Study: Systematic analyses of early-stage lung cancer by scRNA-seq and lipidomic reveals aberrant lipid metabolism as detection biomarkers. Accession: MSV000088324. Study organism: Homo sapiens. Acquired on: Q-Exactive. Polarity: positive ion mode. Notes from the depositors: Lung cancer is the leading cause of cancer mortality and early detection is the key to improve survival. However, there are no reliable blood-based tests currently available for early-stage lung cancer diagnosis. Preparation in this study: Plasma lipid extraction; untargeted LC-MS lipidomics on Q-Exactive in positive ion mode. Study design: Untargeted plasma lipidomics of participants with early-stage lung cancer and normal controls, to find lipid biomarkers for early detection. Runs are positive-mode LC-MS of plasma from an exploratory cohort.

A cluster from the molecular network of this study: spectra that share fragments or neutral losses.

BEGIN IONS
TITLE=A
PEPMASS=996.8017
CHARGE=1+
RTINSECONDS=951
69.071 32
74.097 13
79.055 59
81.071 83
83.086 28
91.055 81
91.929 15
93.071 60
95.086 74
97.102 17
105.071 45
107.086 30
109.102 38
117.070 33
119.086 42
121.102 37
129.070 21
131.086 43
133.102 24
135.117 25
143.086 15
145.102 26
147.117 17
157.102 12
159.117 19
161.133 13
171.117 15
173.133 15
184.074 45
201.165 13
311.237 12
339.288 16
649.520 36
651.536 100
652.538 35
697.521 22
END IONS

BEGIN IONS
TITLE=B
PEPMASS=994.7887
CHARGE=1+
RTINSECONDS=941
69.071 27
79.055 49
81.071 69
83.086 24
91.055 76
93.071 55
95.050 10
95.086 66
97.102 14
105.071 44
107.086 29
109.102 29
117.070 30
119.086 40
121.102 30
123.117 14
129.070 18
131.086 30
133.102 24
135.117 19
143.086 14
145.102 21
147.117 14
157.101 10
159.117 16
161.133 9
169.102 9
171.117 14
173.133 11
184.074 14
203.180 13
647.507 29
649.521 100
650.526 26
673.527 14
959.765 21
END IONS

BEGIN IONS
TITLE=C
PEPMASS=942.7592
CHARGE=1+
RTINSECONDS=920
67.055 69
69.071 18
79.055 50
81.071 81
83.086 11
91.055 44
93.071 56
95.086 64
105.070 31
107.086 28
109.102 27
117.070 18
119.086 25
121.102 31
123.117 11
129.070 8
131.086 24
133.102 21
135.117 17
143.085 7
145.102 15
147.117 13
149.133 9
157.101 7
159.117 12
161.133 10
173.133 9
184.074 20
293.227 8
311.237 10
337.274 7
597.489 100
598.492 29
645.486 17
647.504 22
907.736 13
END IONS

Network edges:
B - C: 52.029 (+C4H4)
A - B: 2.013 (+H2)

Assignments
B: Fragments: 649.521 C43H69O4+, 91.055 C7H7+, 81.071 C6H9+. [M+NH4]+ of TG 62:13, C65H100O6 (rule-based lipid annotation). Sum composition; the individual chains are not resolved.
C: Lipid: TG 58:11 (C61H96O6, [M+NH4]+).
A: Level 4: C65H106NO6+.
